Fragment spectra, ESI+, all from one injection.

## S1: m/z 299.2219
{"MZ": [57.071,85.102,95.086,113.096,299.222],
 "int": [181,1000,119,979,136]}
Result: Composition C17H31O4+; not identified further. (p = 0.95). Observed at 17.6 min.
Fragment ions: 299.222: C17H31O4+ precursor; 113.096: C7H13O+ (C10H18O3 lost); 95.086: C7H11+; 85.102: C6H13+; 57.071: C4H9+

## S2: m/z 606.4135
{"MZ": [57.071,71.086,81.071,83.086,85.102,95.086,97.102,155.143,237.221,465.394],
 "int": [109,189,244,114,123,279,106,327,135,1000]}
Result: [M+H]+ of PE 26:1, C31H60NO8P (rule-based lipid annotation). Observed at 17.9 min.
Fragment ions: 465.394: C29H53O4+ (C2H8NO4P lost); 237.221: C16H29O+; 155.143: C10H19O+; 97.102: C7H13+; 95.086: C7H11+; 85.102: C6H13+; 83.086: C6H11+; 81.071: C6H9+; 71.086: C5H11+; 57.071: C4H9+

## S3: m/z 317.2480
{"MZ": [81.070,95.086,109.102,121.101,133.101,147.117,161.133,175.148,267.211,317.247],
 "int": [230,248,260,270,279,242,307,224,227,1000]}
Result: Composition C21H33O2+; not identified further. (p = 1.00). Observed at 17.2 min.
Fragment ions: 317.247: C21H33O2+ precursor; 175.148: C13H19+ (C8H14O2 lost); 161.133: C12H17+ (C9H16O2 lost); 147.117: C11H15+ (C10H18O2 lost); 133.101: C10H13+ (C11H20O2 lost); 121.101: C9H13+ (C12H20O2 lost); 109.102: C8H13+; 95.086: C7H11+; 81.070: C6H9+

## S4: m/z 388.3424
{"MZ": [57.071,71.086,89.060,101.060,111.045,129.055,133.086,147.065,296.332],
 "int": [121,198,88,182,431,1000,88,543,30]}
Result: Composition C22H46NO4+; not identified further. Likely class: Fatty Acyls. (p = 1.00). Observed at 17.8 min.
Fragment ions: 147.065: C6H11O4+; 129.055: C6H9O3+; 111.045: C6H7O2+; 101.060: C5H9O2+; 71.086: C5H11+; 57.071: C4H9+

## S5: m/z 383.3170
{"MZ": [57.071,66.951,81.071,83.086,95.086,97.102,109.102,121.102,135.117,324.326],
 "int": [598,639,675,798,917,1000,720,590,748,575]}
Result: Composition C23H43O4+; not identified further. (p = 1.00). Observed at 17.5 min.
Fragment ions: 135.117: C10H15+; 121.102: C9H13+; 109.102: C8H13+; 97.102: C7H13+; 95.086: C7H11+; 83.086: C6H11+; 81.071: C6H9+; 57.071: C4H9+

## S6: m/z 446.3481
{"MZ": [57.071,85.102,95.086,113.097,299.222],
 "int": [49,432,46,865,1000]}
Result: Triheptanoin, C24H44O6, [M+NH4]+, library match (level 2). SMILES CCCCCCC(=O)OCC(COC(=O)CCCCCC)OC(=O)CCCCCC. (Lipids and lipid-like molecules > Glycerolipids). Observed at 17.5 min.
Fragment ions: 113.097: C7H13O+ (*C(=O)CCCCCC); 95.086: C7H11+; 85.102: C6H13+ (*CCCCCC); 57.071: C4H9+ (*CCCC)

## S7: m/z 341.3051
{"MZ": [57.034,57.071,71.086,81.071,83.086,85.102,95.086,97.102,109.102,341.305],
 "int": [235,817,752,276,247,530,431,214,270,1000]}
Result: [M+H-H2O]+ of MG 18:0, C21H42O4. (p = 0.91). Observed at 17.6 min.
Fragment ions: 341.305: C21H41O3+ precursor; 109.102: C8H13+; 97.102: C7H13+; 95.086: C7H11+; 85.102: C6H13+; 83.086: C6H11+; 81.071: C6H9+; 71.086: C5H11+; 57.071: C4H9+; 57.034: C3H5O+

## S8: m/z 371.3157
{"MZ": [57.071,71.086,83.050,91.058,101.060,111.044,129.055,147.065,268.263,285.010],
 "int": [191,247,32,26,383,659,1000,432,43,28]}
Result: [M+H]+ of Di(2-ethylhexyl) adipate (C22H42O4); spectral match. CCCCC(CC)COC(=O)CCCCC(=O)OCC(CC)CCCC. Class: Lipids and lipid-like molecules > Fatty Acyls. Observed at 17.8 min.
Fragment ions: 147.065: C6H11O4+; 129.055: C6H9O3+; 111.044: C6H7O2+; 101.060: C5H9O2+; 83.050: C5H7O+; 71.086: C5H11+; 57.071: C4H9+ (*CCCC)

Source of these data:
Source given for the study: Bathymodiolus antarcticus|1684310
Acquired on: Q Exactive
Preparation in this study: Gill filament tissue extracts analysed by UPLC-MS/MS on a Q Exactive.
This injection: material: gill filament
Title: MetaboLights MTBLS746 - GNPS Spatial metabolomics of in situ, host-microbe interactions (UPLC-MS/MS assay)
